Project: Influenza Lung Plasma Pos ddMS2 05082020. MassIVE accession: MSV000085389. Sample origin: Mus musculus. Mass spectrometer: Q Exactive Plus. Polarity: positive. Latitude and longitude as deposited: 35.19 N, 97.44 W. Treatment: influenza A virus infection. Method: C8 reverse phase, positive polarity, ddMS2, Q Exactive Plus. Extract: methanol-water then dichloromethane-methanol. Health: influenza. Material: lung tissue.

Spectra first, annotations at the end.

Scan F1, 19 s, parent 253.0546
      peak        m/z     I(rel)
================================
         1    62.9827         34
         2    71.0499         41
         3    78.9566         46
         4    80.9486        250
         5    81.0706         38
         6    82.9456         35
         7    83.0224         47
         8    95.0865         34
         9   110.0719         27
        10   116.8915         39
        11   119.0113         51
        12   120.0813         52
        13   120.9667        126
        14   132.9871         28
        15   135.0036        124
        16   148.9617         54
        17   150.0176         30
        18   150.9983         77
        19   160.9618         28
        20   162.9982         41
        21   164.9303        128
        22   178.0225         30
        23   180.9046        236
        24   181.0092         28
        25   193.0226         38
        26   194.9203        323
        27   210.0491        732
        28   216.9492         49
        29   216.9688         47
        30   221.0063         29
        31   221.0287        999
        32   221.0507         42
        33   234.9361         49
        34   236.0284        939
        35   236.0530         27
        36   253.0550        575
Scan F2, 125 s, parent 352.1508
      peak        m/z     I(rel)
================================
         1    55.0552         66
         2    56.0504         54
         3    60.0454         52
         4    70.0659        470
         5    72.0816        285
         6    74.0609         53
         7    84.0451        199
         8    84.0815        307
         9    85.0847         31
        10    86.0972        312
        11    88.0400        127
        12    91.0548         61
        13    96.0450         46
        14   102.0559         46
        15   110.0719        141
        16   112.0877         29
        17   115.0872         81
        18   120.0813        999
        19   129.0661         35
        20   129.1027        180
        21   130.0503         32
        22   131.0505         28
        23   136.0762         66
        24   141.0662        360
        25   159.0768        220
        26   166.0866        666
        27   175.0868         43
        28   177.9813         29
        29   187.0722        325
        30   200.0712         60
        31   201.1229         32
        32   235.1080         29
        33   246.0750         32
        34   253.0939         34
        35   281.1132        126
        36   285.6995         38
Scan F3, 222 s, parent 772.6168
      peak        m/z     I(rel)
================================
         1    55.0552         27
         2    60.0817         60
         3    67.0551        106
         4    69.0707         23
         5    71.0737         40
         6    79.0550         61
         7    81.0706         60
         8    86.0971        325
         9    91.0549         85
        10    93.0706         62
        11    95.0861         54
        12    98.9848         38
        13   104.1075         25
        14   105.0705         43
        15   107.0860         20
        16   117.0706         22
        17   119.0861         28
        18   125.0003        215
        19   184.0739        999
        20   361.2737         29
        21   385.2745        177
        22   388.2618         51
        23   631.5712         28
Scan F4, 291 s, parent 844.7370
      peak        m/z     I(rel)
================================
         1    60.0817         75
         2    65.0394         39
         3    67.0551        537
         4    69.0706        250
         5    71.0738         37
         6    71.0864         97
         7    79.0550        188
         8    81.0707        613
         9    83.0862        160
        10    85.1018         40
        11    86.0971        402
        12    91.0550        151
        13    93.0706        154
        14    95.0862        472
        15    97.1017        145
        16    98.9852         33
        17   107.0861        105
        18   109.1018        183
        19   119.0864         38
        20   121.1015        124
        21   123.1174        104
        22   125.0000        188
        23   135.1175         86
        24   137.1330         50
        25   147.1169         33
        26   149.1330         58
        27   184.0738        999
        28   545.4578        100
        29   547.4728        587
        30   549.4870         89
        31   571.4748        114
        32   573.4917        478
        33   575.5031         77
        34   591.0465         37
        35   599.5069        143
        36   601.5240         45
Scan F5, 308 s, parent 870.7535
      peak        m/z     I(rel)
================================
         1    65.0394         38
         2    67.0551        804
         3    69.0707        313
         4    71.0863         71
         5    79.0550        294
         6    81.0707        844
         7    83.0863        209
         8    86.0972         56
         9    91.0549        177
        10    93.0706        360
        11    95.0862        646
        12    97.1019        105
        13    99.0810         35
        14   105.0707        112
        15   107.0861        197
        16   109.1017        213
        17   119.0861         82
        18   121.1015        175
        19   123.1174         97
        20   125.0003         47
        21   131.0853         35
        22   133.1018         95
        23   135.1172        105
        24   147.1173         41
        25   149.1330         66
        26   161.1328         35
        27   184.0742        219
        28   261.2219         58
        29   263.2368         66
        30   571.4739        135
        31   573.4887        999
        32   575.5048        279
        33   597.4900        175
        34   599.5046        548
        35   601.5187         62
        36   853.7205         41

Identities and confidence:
F1 (253.0546): Likely formula C7H10N4O5 ([M+Na]+, ion C7H10N4NaO5+). This ion alone may not settle the call.
Peak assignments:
m/z 71.0499 C4H7O+
m/z 119.0113 C5H4NaO2+
m/z 135.0036 C2H3N2O5+
m/z 210.0491 C6H9N3NaO4+ (HNCO lost)
m/z 221.0287 C6H6N4NaO4+ (CH4O lost)
m/z 236.0284 C7H7N3NaO5+ (NH3 lost)
m/z 253.0550 precursor
F2 (352.1508): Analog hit: Glu-Val-Phe | CC(C)C(NC(=O)C(N)CCC(=O)O)C(=O)NC(Cc1ccccc1)C(=O)O | [M+H]+ | delta -42.0470 | -C3H6. (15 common, 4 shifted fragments) So [M+H]+ of C16H21N3O6. The formula is firmer than the structure.
Peak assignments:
m/z 55.0552 C4H7+
m/z 56.0504 C3H6N+
m/z 60.0454 C2H6NO+
m/z 70.0659 C4H8N+
m/z 72.0816 C4H10N+
m/z 74.0609 C3H8NO+
m/z 84.0451 C4H6NO+
m/z 84.0815 C5H10N+
m/z 86.0972 C5H12N+
m/z 96.0450 C5H6NO+
m/z 102.0559 C4H8NO2+
m/z 110.0719 C5H8N3+
m/z 120.0813 C8H10N+
m/z 129.0661 C5H9N2O2+
m/z 129.1027 C6H13N2O+
m/z 130.0503 C5H8NO3+
m/z 131.0505 C9H7O+
m/z 136.0762 C8H10NO+
m/z 141.0662 C6H9N2O2+
m/z 159.0768 C6H11N2O3+
m/z 166.0866 C9H12NO2+
m/z 187.0722 C7H11N2O4+
F3 (772.6168): Lipid PC O-36:2 (C44H86NO7P, [M+H]+); chains and positions are not fixed.
Peak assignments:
m/z 60.0817 C3H10N+
m/z 67.0551 C5H7+
m/z 79.0550 C6H7+
m/z 81.0706 C6H9+
m/z 86.0971 C5H12N+
m/z 91.0549 C7H7+
m/z 93.0706 C7H9+
m/z 95.0861 C7H11+
m/z 105.0705 C8H9+
m/z 125.0003 C2H6O4P+
m/z 184.0739 C5H15NO4P+
m/z 388.2618 C20H39NO4P+
F4 (844.7370): Formula only (level 4): ion C53H98NO6+; adduct uncertain.
Peak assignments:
m/z 60.0817 C3H10N+
m/z 67.0551 C5H7+
m/z 69.0706 C5H9+
m/z 71.0864 C5H11+
m/z 79.0550 C6H7+
m/z 81.0707 C6H9+
m/z 83.0862 C6H11+
m/z 85.1018 C6H13+
m/z 86.0971 C5H12N+
m/z 91.0550 C7H7+
m/z 93.0706 C7H9+
m/z 95.0862 C7H11+
m/z 97.1017 C7H13+
m/z 107.0861 C8H11+
m/z 109.1018 C8H13+
m/z 121.1015 C9H13+
m/z 123.1174 C9H15+
m/z 135.1175 C10H15+
m/z 137.1330 C10H17+
m/z 149.1330 C11H17+
m/z 184.0738 C9H12O4+•
m/z 545.4578 C35H61O4+
m/z 547.4728 C35H63O4+
m/z 571.4748 C37H63O4+
m/z 573.4917 C37H65O4+
m/z 599.5069 C39H67O4+
m/z 601.5240 C39H69O4+
F5 (870.7535): Lipid: TG 52:5 (C55H96O6, [M+NH4]+).
Peak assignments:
m/z 67.0551 C5H7+
m/z 69.0707 C5H9+
m/z 71.0863 C5H11+
m/z 79.0550 C6H7+
m/z 81.0707 C6H9+
m/z 83.0863 C6H11+
m/z 91.0549 C7H7+
m/z 93.0706 C7H9+
m/z 95.0862 C7H11+
m/z 97.1019 C7H13+
m/z 105.0707 C8H9+
m/z 107.0861 C8H11+
m/z 109.1017 C8H13+
m/z 119.0861 C9H11+
m/z 121.1015 C9H13+
m/z 123.1174 C9H15+
m/z 133.1018 C10H13+
m/z 135.1172 C10H15+
m/z 147.1173 C11H15+
m/z 149.1330 C11H17+
m/z 261.2219 C18H29O+
m/z 571.4739 C37H63O4+
m/z 573.4887 C37H65O4+
m/z 575.5048 C37H67O4+
m/z 597.4900 C39H65O4+
m/z 599.5046 C39H67O4+
